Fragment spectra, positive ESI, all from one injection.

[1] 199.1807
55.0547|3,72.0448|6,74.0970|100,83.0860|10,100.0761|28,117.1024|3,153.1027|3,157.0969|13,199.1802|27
Ion C11H23N2O+, likely [M+H]+ of C11H22N2O; structure open. Confidence 0.94. Elutes at 1.0 min.
Chance of each structure for C11H22N2O [M+H]+: 3-cyclohexyl-1,1-diethylurea, CCN(CC)C(=O)NC1CCCCC1: 20% | other: 80%
Fragment ions: 72.0448 = C3H6NO+ loss of C8H17N | 74.0970 = C4H12N+ loss of C7H11NO | 83.0860 = C6H11+ loss of C5H12N2O | 100.0761 = C5H10NO+ loss of C6H13N | 199.1802 = C11H23N2O+ (precursor)

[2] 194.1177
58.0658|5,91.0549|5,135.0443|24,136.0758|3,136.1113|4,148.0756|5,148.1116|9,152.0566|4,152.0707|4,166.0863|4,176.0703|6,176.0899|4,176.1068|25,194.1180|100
Ion formula C11H16NO2+; adduct and structure open. Confidence 1.00. Elutes at 1.4 min.
Fragment ions: 58.0658 = C3H8N+ loss of C8H8O2 | 91.0549 = C7H7+ loss of C4H9NO2 | 135.0443 = C8H7O2+ loss of C3H9N | 136.0758 = C8H10NO+ loss of C3H6O | 148.0756 = C9H10NO+ loss of C2H6O | 148.1116 = C10H14N+ loss of CH2O2 | 152.0707 = C8H10NO2+ loss of C3H6 | 166.0863 = C9H12NO2+ loss of C2H4 | 176.1068 = C11H14NO+ loss of H2O | 194.1180 = C11H16NO2+ (precursor)

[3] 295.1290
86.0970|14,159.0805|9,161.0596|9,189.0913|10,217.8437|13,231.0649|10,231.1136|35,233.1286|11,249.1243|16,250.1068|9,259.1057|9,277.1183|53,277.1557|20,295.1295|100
Ion formula C14H19N2O5+; adduct and structure open. Confidence 1.00. Elutes at 1.7 min.
Fragment ions: 86.0970 = C5H12N+ | 159.0805 = C11H11O+ loss of C3H8N2O4 | 161.0596 = C10H9O2+ loss of C4H10N2O3 | 189.0913 = C12H13O2+ loss of C2H6N2O3 | 231.0649 = C13H11O4+ loss of CH8N2O | 231.1136 = C13H15N2O2+ loss of CH2O2 + H2O | 233.1286 = C13H17N2O2+ loss of CH2O3 | 249.1243 = C13H17N2O3+ loss of CH2O2 | 277.1183 = C14H17N2O4+ loss of H2O | 295.1295 = C14H19N2O5+ (precursor)

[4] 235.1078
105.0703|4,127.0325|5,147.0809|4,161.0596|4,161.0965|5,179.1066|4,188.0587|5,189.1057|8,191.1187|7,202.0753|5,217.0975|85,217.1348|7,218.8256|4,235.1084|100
Ion formula C12H15N2O3+; adduct and structure open. Confidence 1.00. Elutes at 1.5 min.
Fragment ions: 105.0703 = C8H9+ loss of C4H6N2O3 | 147.0809 = C10H11O+ loss of C2H4N2O2 | 161.0596 = C10H9O2+ loss of C2H6N2O | 161.0965 = C11H13O+ loss of CH2N2O2 | 179.1066 = C11H15O2+ loss of CN2O | 191.1187 = C11H15N2O+ loss of CO2 | 217.0975 = C12H13N2O2+ loss of H2O | 235.1084 = C12H15N2O3+ (precursor)

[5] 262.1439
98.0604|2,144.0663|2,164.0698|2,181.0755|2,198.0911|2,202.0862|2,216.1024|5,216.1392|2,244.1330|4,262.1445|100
Ion formula C15H20NO3+; adduct and structure open. Confidence 0.99. Elutes at 1.2 min.
Fragment ions: 98.0604 = C5H8NO+ loss of C10H12O2 | 144.0663 = C6H10NO3+ loss of C9H10 | 198.0911 = C13H12NO+ loss of C2H8O2 | 202.0862 = C12H12NO2+ loss of C3H8O | 216.1024 = C13H14NO2+ loss of C2H6O | 216.1392 = C14H18NO+ loss of CH2O2 | 244.1330 = C15H18NO2+ loss of H2O | 262.1445 = C15H20NO3+ (precursor)

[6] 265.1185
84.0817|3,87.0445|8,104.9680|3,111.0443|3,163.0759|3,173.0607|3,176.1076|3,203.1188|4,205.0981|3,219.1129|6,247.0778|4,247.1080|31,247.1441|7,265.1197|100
Ion formula C13H17N2O4+; adduct and structure open. Confidence 0.96. Elutes at 1.0 min.
Fragment ions: 84.0817 = C5H10N+ loss of C8H7NO4 | 87.0445 = C4H7O2+ loss of C9H10N2O2 | 111.0443 = C6H7O2+ loss of C7H10N2O2 | 163.0759 = C10H11O2+ loss of C3H6N2O2 | 173.0607 = C11H9O2+ loss of C2H8N2O2 | 176.1076 = C11H14NO+ loss of C2H3NO3 | 203.1188 = C12H15N2O+ loss of CH2O3 | 205.0981 = C11H13N2O2+ loss of C2H4O2 | 219.1129 = C12H15N2O2+ loss of CH2O2 | 247.1080 = C13H15N2O3+ loss of H2O | 265.1197 = C13H17N2O4+ (precursor)

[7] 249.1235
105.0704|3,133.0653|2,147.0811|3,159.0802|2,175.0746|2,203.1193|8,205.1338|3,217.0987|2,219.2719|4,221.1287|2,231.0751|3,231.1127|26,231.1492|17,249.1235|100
Ion formula C13H17N2O3+; adduct and structure open. Confidence 1.00. Elutes at 1.4 min.
Fragment ions: 105.0704 = C8H9+ loss of C5H8N2O3 | 133.0653 = C9H9O+ loss of C4H8N2O2 | 147.0811 = C10H11O+ loss of C3H6N2O2 | 159.0802 = C11H11O+ loss of C2H6N2O2 | 203.1193 = C12H15N2O+ loss of CH2O2 | 205.1338 = C12H17N2O+ loss of CO2 | 217.0987 = C12H13N2O2+ loss of CH4O | 221.1287 = C12H17N2O2+ loss of CO | 231.1127 = C13H15N2O2+ loss of H2O | 249.1235 = C13H17N2O3+ (precursor)

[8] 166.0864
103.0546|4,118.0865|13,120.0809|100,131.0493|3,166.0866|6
[M+H]+, C9H11NO2, NC(Cc1ccccc1)C(=O)O, Phenylalanine [level 2]. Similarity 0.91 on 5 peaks. Elutes at 1.1 min.
Fragment ions: 103.0546 = C8H7+ loss of CH5NO2 | 120.0809 = C8H10N+ loss of CH2O2 | 131.0493 = C9H7O+ loss of H2O + NH3 | 166.0866 = C9H12NO2+ (precursor)

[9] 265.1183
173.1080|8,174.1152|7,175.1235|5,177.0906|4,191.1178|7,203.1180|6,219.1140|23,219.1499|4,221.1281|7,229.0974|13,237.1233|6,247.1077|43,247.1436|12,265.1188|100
Tentative composition C13H17N2O4+. Confidence 0.75. Elutes at 1.4 min.
Fragment ions: 173.1080 = C11H13N2+ loss of C2H4O4 | 174.1152 = C11H14N2+• | 175.1235 = C11H15N2+ loss of C2H2O4 | 177.0906 = C11H13O2+ loss of C2H4N2O2 | 191.1178 = C11H15N2O+ loss of C2H2O3 | 203.1180 = C12H15N2O+ loss of CH2O3 | 219.1140 = C12H15N2O2+ loss of CH2O2 | 229.0974 = C13H13N2O2+ loss of 2 H2O | 237.1233 = C12H17N2O3+ loss of CO | 247.1077 = C13H15N2O3+ loss of H2O | 265.1188 = C13H17N2O4+ (precursor)

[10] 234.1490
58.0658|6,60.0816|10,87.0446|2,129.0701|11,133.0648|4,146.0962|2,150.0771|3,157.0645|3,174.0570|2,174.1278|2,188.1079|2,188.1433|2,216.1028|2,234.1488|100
Ion formula C14H20NO2+; adduct and structure open. Confidence 0.97. Elutes at 1.8 min.
Fragment ions: 58.0658 = C3H8N+ loss of C11H12O2 | 60.0816 = C3H10N+ loss of C11H10O2 | 87.0446 = C4H7O2+ loss of C10H13N | 129.0701 = C10H9+ loss of C4H11NO2 | 133.0648 = C9H9O+ loss of C5H11NO | 146.0962 = C10H12N+ loss of C4H8O2 | 157.0645 = C11H9O+ loss of C3H11NO | 174.1278 = C12H16N+ loss of C2H4O2 | 188.1079 = C12H14NO+ loss of C2H6O | 188.1433 = C13H18N+ loss of CH2O2 | 234.1488 = C14H20NO2+ (precursor)

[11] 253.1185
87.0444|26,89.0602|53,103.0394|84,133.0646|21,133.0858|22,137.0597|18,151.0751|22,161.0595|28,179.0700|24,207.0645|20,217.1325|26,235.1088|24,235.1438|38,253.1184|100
Ion formula C12H17N2O4+; adduct and structure open. Confidence 0.93. Elutes at 1.8 min.
Fragment ions: 87.0444 = C4H7O2+ loss of C8H10N2O2 | 89.0602 = C4H9O2+ loss of C8H8N2O2 | 103.0394 = C4H7O3+ loss of C8H10N2O | 133.0646 = C9H9O+ loss of C3H8N2O3 | 133.0858 = C6H13O3+ loss of C6H4N2O | 137.0597 = C8H9O2+ loss of C4H8N2O2 | 151.0751 = C9H11O2+ loss of C3H6N2O2 | 161.0595 = C10H9O2+ loss of C2H8N2O2 | 179.0700 = C10H11O3+ loss of C2H6N2O | 235.1088 = C12H15N2O3+ loss of H2O | 253.1184 = C12H17N2O4+ (precursor)

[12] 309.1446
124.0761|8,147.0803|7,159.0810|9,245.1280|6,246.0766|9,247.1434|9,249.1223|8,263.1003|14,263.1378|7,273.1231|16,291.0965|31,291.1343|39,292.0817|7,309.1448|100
Ion formula C15H21N2O5+; adduct and structure open. Confidence 0.99. Elutes at 1.7 min.
Fragment ions: 124.0761 = C7H10NO+ loss of C8H11NO4 | 147.0803 = C10H11O+ loss of C5H10N2O4 | 159.0810 = C11H11O+ loss of C4H10N2O4 | 246.0766 = C13H12NO4+ loss of C2H9NO | 291.1343 = C15H19N2O4+ loss of H2O | 309.1448 = C15H21N2O5+ (precursor)

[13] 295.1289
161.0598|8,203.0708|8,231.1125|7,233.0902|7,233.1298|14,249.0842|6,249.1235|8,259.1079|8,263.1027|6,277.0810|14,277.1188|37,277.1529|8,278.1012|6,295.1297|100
Ion formula C14H19N2O5+; adduct and structure open. Confidence 1.00. Elutes at 1.4 min.
Fragment ions: 161.0598 = C10H9O2+ loss of C4H10N2O3 | 203.0708 = C12H11O3+ loss of C2H8N2O2 | 231.1125 = C13H15N2O2+ loss of CH2O2 + H2O | 233.1298 = C13H17N2O2+ loss of CH2O3 | 249.1235 = C13H17N2O3+ loss of CH2O2 | 259.1079 = C14H15N2O3+ loss of 2 H2O | 263.1027 = C13H15N2O4+ loss of CH4O | 277.1188 = C14H17N2O4+ loss of H2O | 295.1297 = C14H19N2O5+ (precursor)

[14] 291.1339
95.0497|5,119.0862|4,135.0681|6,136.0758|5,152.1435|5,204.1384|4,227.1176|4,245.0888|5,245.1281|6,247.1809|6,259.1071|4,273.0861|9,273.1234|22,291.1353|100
Ion formula C15H19N2O4+; adduct and structure open. Confidence 0.90. Elutes at 1.5 min.
Fragment ions: 95.0497 = C6H7O+ loss of C9H12N2O3 | 119.0862 = C9H11+ loss of C6H8N2O4 | 135.0681 = C8H9NO+• | 136.0758 = C8H10NO+ loss of C7H9NO3 | 204.1384 = C13H18NO+ loss of C2HNO3 | 227.1176 = C14H15N2O+ loss of CH2O2 + H2O | 273.1234 = C15H17N2O3+ loss of H2O | 291.1353 = C15H19N2O4+ (precursor)

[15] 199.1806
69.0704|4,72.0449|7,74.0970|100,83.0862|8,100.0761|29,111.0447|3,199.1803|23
Ion C11H23N2O+, likely [M+H]+ of C11H22N2O; structure open. Confidence 0.95. Elutes at 1.1 min.
Chance of each structure for C11H22N2O [M+H]+: 3-cyclohexyl-1,1-diethylurea, CCN(CC)C(=O)NC1CCCCC1: 20% | other: 80%
Fragment ions: 72.0449 = C3H6NO+ loss of C8H17N | 74.0970 = C4H12N+ loss of C7H11NO | 83.0862 = C6H11+ loss of C5H12N2O | 100.0761 = C5H10NO+ loss of C6H13N | 199.1803 = C11H23N2O+ (precursor)

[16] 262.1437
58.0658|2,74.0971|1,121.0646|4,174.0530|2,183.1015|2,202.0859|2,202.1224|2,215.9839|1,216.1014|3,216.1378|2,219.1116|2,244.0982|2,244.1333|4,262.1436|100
Ion formula C15H20NO3+; adduct and structure open. Confidence 0.97. Elutes at 1.4 min.
Fragment ions: 58.0658 = C3H8N+ | 74.0971 = C4H12N+ loss of C11H8O3 | 121.0646 = C8H9O+ loss of C7H11NO2 | 183.1015 = C10H15O3+ loss of C5H5N | 202.0859 = C12H12NO2+ loss of C3H8O | 202.1224 = C13H16NO+ loss of C2H4O2 | 244.1333 = C15H18NO2+ loss of H2O | 262.1436 = C15H20NO3+ (precursor)

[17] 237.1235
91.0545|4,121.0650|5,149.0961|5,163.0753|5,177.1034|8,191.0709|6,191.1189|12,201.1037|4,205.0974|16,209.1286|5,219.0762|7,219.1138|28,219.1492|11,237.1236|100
Ion formula C12H17N2O3+; adduct and structure open. Confidence 0.97. Elutes at 1.6 min.
Fragment ions: 91.0545 = C7H7+ loss of C5H10N2O3 | 121.0650 = C8H9O+ loss of C4H8N2O2 | 149.0961 = C10H13O+ loss of C2H4N2O2 | 163.0753 = C10H11O2+ loss of C2H6N2O | 177.1034 = C10H13N2O+ loss of C2H4O2 | 191.0709 = C11H11O3+ loss of CH6N2 | 191.1189 = C11H15N2O+ loss of CH2O2 | 201.1037 = C12H13N2O+ loss of 2 H2O | 205.0974 = C11H13N2O2+ loss of CH4O | 209.1286 = C11H17N2O2+ loss of CO | 219.1138 = C12H15N2O2+ loss of H2O | 237.1236 = C12H17N2O3+ (precursor)

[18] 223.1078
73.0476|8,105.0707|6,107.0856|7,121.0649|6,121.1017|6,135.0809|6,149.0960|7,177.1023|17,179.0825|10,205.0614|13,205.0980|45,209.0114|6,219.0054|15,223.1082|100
Ion formula C11H15N2O3+; adduct and structure open. Confidence 0.99. Elutes at 1.0 min.
Fragment ions: 105.0707 = C8H9+ loss of C3H6N2O3 | 107.0856 = C8H11+ loss of C3H4N2O3 | 121.0649 = C8H9O+ loss of C3H6N2O2 | 121.1017 = C9H13+ loss of C2H2N2O3 | 135.0809 = C9H11O+ loss of C2H4N2O2 | 149.0960 = C10H13O+ loss of CH2N2O2 | 177.1023 = C10H13N2O+ loss of CH2O2 | 179.0825 = C9H11N2O2+ loss of C2H4O | 205.0980 = C11H13N2O2+ loss of H2O | 223.1082 = C11H15N2O3+ (precursor)

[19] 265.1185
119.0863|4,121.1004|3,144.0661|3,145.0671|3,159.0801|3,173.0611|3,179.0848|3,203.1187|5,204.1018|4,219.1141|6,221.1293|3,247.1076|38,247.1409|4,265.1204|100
Ion C13H17N2O4+, likely [M+H]+ of C13H16N2O4; structure open. Confidence 0.96. Elutes at 1.1 min.
Fragment ions: 119.0863 = C9H11+ loss of C4H6N2O4 | 144.0661 = C6H10NO3+ loss of C7H7NO | 159.0801 = C11H11O+ loss of C2H6N2O3 | 173.0611 = C11H9O2+ loss of C2H8N2O2 | 203.1187 = C12H15N2O+ loss of CH2O3 | 204.1018 = C12H14NO2+ loss of CH3NO2 | 219.1141 = C12H15N2O2+ loss of CH2O2 | 221.1293 = C12H17N2O2+ loss of CO2 | 247.1076 = C13H15N2O3+ loss of H2O | 265.1204 = C13H17N2O4+ (precursor)

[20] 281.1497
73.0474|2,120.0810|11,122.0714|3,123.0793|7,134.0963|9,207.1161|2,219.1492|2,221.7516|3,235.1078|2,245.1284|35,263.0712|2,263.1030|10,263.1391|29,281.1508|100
Ion formula C14H21N2O4+; adduct and structure open. Confidence 1.00. Elutes at 1.0 min.
Fragment ions: 120.0810 = C8H10N+ loss of C6H11NO4 | 134.0963 = C9H12N+ loss of C5H9NO4 | 219.1492 = C13H19N2O+ loss of CH2O3 | 235.1078 = C12H15N2O3+ loss of C2H6O | 245.1284 = C14H17N2O2+ loss of 2 H2O | 263.1391 = C14H19N2O3+ loss of H2O | 281.1508 = C14H21N2O4+ (precursor)

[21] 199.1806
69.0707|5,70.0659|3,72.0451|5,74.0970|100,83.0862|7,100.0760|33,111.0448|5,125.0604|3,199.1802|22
Ion C11H23N2O+, likely [M+H]+ of C11H22N2O; structure open. Confidence 0.95. Elutes at 1.2 min.
Chance of each structure for C11H22N2O [M+H]+: 3-cyclohexyl-1,1-diethylurea, CCN(CC)C(=O)NC1CCCCC1: 20% | other: 80%
Fragment ions: 69.0707 = C5H9+ loss of C6H14N2O | 72.0451 = C3H6NO+ loss of C8H17N | 74.0970 = C4H12N+ loss of C7H11NO | 83.0862 = C6H11+ loss of C5H12N2O | 100.0760 = C5H10NO+ loss of C6H13N | 199.1802 = C11H23N2O+ (precursor)

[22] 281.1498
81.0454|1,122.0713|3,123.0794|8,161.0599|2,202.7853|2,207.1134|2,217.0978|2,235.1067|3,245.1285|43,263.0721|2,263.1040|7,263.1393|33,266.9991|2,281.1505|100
Ion formula C14H21N2O4+; adduct and structure open. Confidence 1.00. Elutes at 1.2 min.
Fragment ions: 245.1285 = C14H17N2O2+ loss of 2 H2O | 263.1393 = C14H19N2O3+ loss of H2O | 281.1505 = C14H21N2O4+ (precursor)

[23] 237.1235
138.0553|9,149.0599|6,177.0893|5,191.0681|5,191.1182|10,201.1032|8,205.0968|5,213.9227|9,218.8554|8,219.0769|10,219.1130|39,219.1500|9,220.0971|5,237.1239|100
Ion formula C12H17N2O3+; adduct and structure open. Confidence 0.97. Elutes at 1.4 min.
Fragment ions: 138.0553 = C7H8NO2+ loss of C5H9NO | 149.0599 = C9H9O2+ loss of C3H8N2O | 191.1182 = C11H15N2O+ loss of CH2O2 | 201.1032 = C12H13N2O+ loss of 2 H2O | 205.0968 = C11H13N2O2+ loss of CH4O | 219.1130 = C12H15N2O2+ loss of H2O | 220.0971 = C12H14NO3+ loss of NH3 | 237.1239 = C12H17N2O3+ (precursor)

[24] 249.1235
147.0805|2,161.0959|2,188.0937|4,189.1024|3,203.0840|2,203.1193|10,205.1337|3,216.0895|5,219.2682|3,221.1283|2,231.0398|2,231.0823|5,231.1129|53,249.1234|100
Ion formula C13H17N2O3+; adduct and structure open. Confidence 1.00. Elutes at 1.7 min.
Chance of each structure for C13H16N2O3 [M+H]+: CC1=C(N2CC2)C(=O)C(CCO)=C(N2CC2)C1=O: 7% | Cc1c(CO)c2c(n1C)C(=O)C=C(N(C)C)C2=O: 7% | other: 86%
Fragment ions: 147.0805 = C10H11O+ loss of C3H6N2O2 | 161.0959 = C11H13O+ loss of C2H4N2O2 | 189.1024 = C11H13N2O+ loss of C2H4O2 | 203.1193 = C12H15N2O+ loss of CH2O2 | 205.1337 = C12H17N2O+ loss of CO2 | 231.1129 = C13H15N2O2+ loss of H2O | 249.1234 = C13H17N2O3+ (precursor)

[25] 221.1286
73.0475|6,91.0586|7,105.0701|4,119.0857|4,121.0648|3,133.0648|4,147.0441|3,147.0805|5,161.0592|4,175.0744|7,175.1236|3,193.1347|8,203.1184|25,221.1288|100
Ion formula C12H17N2O2+; adduct and structure open. Confidence 0.98. Elutes at 1.7 min.
Fragment ions: 105.0701 = C8H9+ loss of C4H8N2O2 | 119.0857 = C9H11+ loss of C3H6N2O2 | 121.0648 = C8H9O+ loss of C4H8N2O | 133.0648 = C9H9O+ loss of C3H8N2O | 147.0441 = C9H7O2+ loss of C3H10N2 | 147.0805 = C10H11O+ loss of C2H6N2O | 161.0592 = C10H9O2+ loss of C2H8N2 | 175.1236 = C11H15N2+ loss of CH2O2 | 193.1347 = C11H17N2O+ loss of CO | 203.1184 = C12H15N2O+ loss of H2O | 221.1288 = C12H17N2O2+ (precursor)

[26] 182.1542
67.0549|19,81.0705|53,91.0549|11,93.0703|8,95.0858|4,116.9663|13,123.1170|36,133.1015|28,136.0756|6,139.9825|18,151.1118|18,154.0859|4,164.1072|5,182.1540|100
Ion formula C11H20NO+; adduct and structure open. Confidence 1.00. Elutes at 1.4 min.
Fragment ions: 67.0549 = C5H7+ loss of C6H13NO | 81.0705 = C6H9+ loss of C5H11NO | 91.0549 = C7H7+ loss of C4H13NO | 93.0703 = C7H9+ loss of C4H11NO | 95.0858 = C7H11+ loss of C4H9NO | 123.1170 = C9H15+ loss of C2H5NO | 133.1015 = C10H13+ loss of CH7NO | 151.1118 = C10H15O+ loss of CH5N | 182.1540 = C11H20NO+ (precursor)

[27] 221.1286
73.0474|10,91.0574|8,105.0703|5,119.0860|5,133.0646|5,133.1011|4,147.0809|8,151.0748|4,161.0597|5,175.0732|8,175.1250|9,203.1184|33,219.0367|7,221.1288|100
Ion formula C12H17N2O2+; adduct and structure open. Confidence 0.98. Elutes at 1.6 min.
Fragment ions: 105.0703 = C8H9+ loss of C4H8N2O2 | 119.0860 = C9H11+ loss of C3H6N2O2 | 133.0646 = C9H9O+ loss of C3H8N2O | 133.1011 = C10H13+ loss of C2H4N2O2 | 147.0809 = C10H11O+ loss of C2H6N2O | 161.0597 = C10H9O2+ loss of C2H8N2 | 203.1184 = C12H15N2O+ loss of H2O | 221.1288 = C12H17N2O2+ (precursor)

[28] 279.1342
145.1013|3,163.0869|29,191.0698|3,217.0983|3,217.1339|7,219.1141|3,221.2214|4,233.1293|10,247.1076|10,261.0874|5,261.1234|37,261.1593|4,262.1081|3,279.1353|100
Ion formula C14H19N2O4+; adduct and structure open. Confidence 0.95. Elutes at 1.7 min.
Fragment ions: 145.1013 = C11H13+ loss of C3H6N2O4 | 163.0869 = C9H11N2O+ loss of C5H8O3 | 217.0983 = C12H13N2O2+ loss of C2H6O2 | 217.1339 = C13H17N2O+ loss of CH2O3 | 219.1141 = C12H15N2O2+ loss of C2H4O2 | 233.1293 = C13H17N2O2+ loss of CH2O2 | 247.1076 = C13H15N2O3+ loss of CH4O | 261.1234 = C14H17N2O3+ loss of H2O | 262.1081 = C14H16NO4+ loss of NH3 | 279.1353 = C14H19N2O4+ (precursor)

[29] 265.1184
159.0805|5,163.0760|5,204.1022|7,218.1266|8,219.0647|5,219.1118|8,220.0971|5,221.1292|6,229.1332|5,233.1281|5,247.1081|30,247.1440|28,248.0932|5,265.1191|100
Ion formula C13H17N2O4+; adduct and structure open. Confidence 0.99. Elutes at 1.7 min.
Fragment ions: 159.0805 = C11H11O+ loss of C2H6N2O3 | 163.0760 = C10H11O2+ loss of C3H6N2O2 | 204.1022 = C12H14NO2+ loss of CH3NO2 | 220.0971 = C12H14NO3+ loss of CH3NO | 221.1292 = C12H17N2O2+ loss of CO2 | 247.1081 = C13H15N2O3+ loss of H2O | 248.0932 = C13H14NO4+ loss of NH3 | 265.1191 = C13H17N2O4+ (precursor)

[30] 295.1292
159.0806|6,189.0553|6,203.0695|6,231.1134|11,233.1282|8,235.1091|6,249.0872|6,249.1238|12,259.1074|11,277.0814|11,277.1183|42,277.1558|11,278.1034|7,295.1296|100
Ion formula C14H19N2O5+; adduct and structure open. Confidence 1.00. Elutes at 1.4 min.
Fragment ions: 159.0806 = C11H11O+ loss of C3H8N2O4 | 189.0553 = C11H9O3+ loss of C3H10N2O2 | 231.1134 = C13H15N2O2+ loss of CH2O2 + H2O | 233.1282 = C13H17N2O2+ loss of CH2O3 | 235.1091 = C12H15N2O3+ loss of C2H4O2 | 249.0872 = C12H13N2O4+ loss of C2H6O | 249.1238 = C13H17N2O3+ loss of CH2O2 | 277.1183 = C14H17N2O4+ loss of H2O | 278.1034 = C14H16NO5+ loss of NH3 | 295.1296 = C14H19N2O5+ (precursor)

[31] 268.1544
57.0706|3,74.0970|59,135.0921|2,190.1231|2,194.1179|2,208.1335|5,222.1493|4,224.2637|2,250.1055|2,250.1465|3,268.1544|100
Ion formula C14H22NO4+; adduct and structure open. Confidence 0.99. Elutes at 1.0 min.
Fragment ions: 57.0706 = C4H9+ | 74.0970 = C4H12N+ loss of C10H10O4 | 208.1335 = C12H18NO2+ loss of C2H4O2 | 222.1493 = C13H20NO2+ loss of CH2O2 | 268.1544 = C14H22NO4+ (precursor)

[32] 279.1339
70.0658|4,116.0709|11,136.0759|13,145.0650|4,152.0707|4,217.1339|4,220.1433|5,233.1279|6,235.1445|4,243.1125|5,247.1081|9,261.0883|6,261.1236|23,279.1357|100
Ion C14H19N2O4+, likely [M+H]+ of C14H18N2O4; structure open. Confidence 0.73. Elutes at 1.4 min.
Fragment ions: 70.0658 = C4H8N+ | 116.0709 = C5H10NO2+ loss of C9H9NO2 | 136.0759 = C8H10NO+ loss of C6H9NO3 | 145.0650 = C10H9O+ loss of C4H10N2O3 | 152.0707 = C8H10NO2+ loss of C6H9NO2 | 217.1339 = C13H17N2O+ loss of CH2O3 | 235.1445 = C13H19N2O2+ loss of CO2 | 243.1125 = C14H15N2O2+ loss of 2 H2O | 247.1081 = C13H15N2O3+ loss of CH4O | 261.1236 = C14H17N2O3+ loss of H2O | 279.1357 = C14H19N2O4+ (precursor)

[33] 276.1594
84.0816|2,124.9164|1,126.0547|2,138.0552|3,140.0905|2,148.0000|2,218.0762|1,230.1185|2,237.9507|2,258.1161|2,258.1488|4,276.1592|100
Ion formula C16H22NO3+; adduct and structure open. Confidence 0.96. Elutes at 1.4 min.
Fragment ions: 84.0816 = C5H10N+ loss of C11H12O3 | 126.0547 = C6H8NO2+ loss of C10H14O | 138.0552 = C7H8NO2+ loss of C9H14O | 230.1185 = C14H16NO2+ loss of C2H6O | 258.1488 = C16H20NO2+ loss of H2O | 276.1592 = C16H22NO3+ (precursor)

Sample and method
Source given for the study: environmental samples
Instrument: Q Exactive HF
Preparation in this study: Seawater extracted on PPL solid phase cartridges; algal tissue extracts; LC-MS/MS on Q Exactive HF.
Material: seawater dissolved organic matter
Water position: Mid_water
Extract: PPL solid phase extraction
Setting: kelp forest site 2
Data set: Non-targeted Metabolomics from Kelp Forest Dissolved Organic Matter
